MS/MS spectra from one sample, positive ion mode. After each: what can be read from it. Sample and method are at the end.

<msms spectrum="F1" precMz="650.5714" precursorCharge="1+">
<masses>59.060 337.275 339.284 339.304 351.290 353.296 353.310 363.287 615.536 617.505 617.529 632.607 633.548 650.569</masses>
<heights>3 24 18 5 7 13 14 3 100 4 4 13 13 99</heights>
<ion>"" "C21H37O3+" "" "C25H39+" "C22H39O3+" "" "" "" "C40H71O4+" "" "" "" "C40H73O5+" "C40H76NO5+ (precursor)"</ion>
</msms>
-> Likely formula C40H72O5 ([M+NH4]+, ion C40H76NO5+). Likely class: Glycerolipids. RT 8.1 min.

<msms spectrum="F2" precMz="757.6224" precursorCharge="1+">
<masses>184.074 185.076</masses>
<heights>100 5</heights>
<ion>"C5H15NO4P+" ""</ion>
</msms>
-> SM 38:2;O2, C43H85N2O6P, [M+H]+; sphingomyelin by its class-specific fragments. RT 6.5 min.

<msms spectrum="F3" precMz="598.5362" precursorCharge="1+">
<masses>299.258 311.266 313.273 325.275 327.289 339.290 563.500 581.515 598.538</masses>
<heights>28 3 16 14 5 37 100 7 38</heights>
<ion>"C18H35O3+" "" "C19H37O3+" "C20H37O3+" "C20H39O3+" "C21H39O3+" "C36H67O4+" "C36H69O5+" "C36H72NO5+ (precursor)"</ion>
</msms>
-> Lipid: DG 33:1 (C36H68O5, [M+NH4]+). RT 7.8 min.

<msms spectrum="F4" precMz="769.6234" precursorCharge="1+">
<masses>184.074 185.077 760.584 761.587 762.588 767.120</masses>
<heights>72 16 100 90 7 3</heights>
<ion>"C5H15NO4P+" "" "" "" "" ""</ion>
</msms>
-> Formula only (level 4): ion C44H86N2O6P+; adduct uncertain. RT 6.8 min.

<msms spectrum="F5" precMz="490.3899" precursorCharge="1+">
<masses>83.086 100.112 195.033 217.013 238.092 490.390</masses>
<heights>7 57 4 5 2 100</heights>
<ion>"C6H11+" "C6H14N+" "" "" "" "C30H52NO4+ (precursor)"</ion>
</msms>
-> Composition C30H52NO4+; not identified further. Likely class: Steroids and steroid derivatives. RT 4.2 min.

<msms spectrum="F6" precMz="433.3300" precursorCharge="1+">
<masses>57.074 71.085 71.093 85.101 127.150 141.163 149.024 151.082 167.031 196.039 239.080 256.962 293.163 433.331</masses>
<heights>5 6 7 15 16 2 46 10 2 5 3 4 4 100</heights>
<ion>"" "C5H11+" "" "C6H13+" "C9H19+" "C10H21+" "C8H5O3+" "" "" "" "" "" "" "C27H45O4+ (precursor)"</ion>
</msms>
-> Likely formula C27H44O4 ([M+H]+, ion C27H45O4+). RT 5.1 min.
Chance of each structure for C27H44O4 [M+H]+: 2-O-decyl 1-O-nonyl benzene-1,2-dicarboxylate, CCCCCCCCCCOC(=O)c1ccccc1C(=O)OCCCCCCCCC, p=0.07; C=CC(C)(C)OC(=O)C(C)C1CCC2C3C(O)CC4CC(O)CCC4(C)C3CCC12C, p=0.05; something else, p=0.88

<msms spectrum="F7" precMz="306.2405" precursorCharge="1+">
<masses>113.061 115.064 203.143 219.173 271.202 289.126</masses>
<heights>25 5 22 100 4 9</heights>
<ion>"C6H9O2+" "" "C14H19O+" "C15H23O+" "" ""</ion>
</msms>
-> Composition C19H32NO2+; not identified further. Likely class: Benzene and substituted derivatives. RT 1.3 min.

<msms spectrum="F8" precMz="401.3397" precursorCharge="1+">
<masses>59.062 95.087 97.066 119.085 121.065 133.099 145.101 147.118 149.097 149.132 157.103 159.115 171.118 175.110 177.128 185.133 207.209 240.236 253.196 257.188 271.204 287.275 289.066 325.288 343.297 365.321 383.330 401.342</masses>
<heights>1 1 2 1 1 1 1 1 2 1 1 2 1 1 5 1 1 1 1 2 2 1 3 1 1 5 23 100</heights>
<ion>"" "C7H11+" "C6H9O+" "C9H11+" "C8H9O+" "" "C11H13+" "C11H15+" "C10H13O+" "C11H17+" "" "" "C13H15+" "" "C12H17O+" "C14H17+" "C15H27+" "" "" "C18H25O+" "C19H27O+" "C21H35+" "" "C24H37+" "" "C27H41+" "C27H43O+" "C27H45O2+ (precursor)"</ion>
</msms>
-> Composition C27H45O2+; not identified further. Likely class: Steroids and steroid derivatives. RT 3.9 min.

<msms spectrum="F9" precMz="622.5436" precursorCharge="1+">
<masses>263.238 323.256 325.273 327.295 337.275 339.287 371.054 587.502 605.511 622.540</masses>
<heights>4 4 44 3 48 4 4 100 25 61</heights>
<ion>"" "C20H35O3+" "C20H37O3+" "" "C21H37O3+" "" "" "C38H67O4+" "C38H69O5+" "C38H72NO5+ (precursor)"</ion>
</msms>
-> Tentative composition C38H72NO5+. RT 7.5 min.

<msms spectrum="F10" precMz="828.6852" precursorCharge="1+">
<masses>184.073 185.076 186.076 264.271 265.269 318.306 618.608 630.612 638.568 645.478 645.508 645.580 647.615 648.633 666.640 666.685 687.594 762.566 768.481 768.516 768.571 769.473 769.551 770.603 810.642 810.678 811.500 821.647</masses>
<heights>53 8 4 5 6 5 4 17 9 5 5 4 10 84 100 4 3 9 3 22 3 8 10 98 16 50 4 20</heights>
<ion>"C5H15NO4P+" "" "" "C18H34N+" "" "" "" "" "" "" "" "" "" "C42H82NO3+" "C42H84NO4+" "" "" "" "" "" "" "" "" "C44H85NO7P+" "" "C48H93NO6P+" "" ""</ion>
</msms>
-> Level 3: PC O-40:2 | C48H94NO7P | [M+H]+. Sum composition; the individual chains are not resolved. RT 7.8 min.

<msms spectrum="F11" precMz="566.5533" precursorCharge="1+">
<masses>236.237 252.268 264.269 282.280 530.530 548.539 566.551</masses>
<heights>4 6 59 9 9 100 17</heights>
<ion>"" "C17H34N+" "C18H34N+" "C18H36NO+" "C36H68NO+" "C36H70NO2+" "C36H72NO3+ (precursor)"</ion>
</msms>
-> Likely formula C36H71NO3 ([M+H]+, ion C36H72NO3+). Likely class: Sphingolipids. RT 7.5 min.

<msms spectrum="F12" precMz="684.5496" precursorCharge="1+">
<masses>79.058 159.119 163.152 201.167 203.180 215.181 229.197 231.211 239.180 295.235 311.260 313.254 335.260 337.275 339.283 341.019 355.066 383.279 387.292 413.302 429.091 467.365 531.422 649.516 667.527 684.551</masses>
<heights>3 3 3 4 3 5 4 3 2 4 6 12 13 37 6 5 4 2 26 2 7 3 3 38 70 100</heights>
<ion>"" "" "" "" "C15H23+" "C16H23+" "C17H25+" "" "" "" "C19H35O3+" "C22H33O+" "C21H35O3+" "C21H37O3+" "" "" "" "" "C25H39O3+" "" "" "" "" "C43H69O4+" "C43H71O5+" "C43H74NO5+ (precursor)"</ion>
</msms>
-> Tentative composition C43H74NO5+. RT 7.4 min.

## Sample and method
Organism or sample type: Homo sapiens
Method: positive mode QTOF
Material: fasted plasma
Clinical group: healthy control
Data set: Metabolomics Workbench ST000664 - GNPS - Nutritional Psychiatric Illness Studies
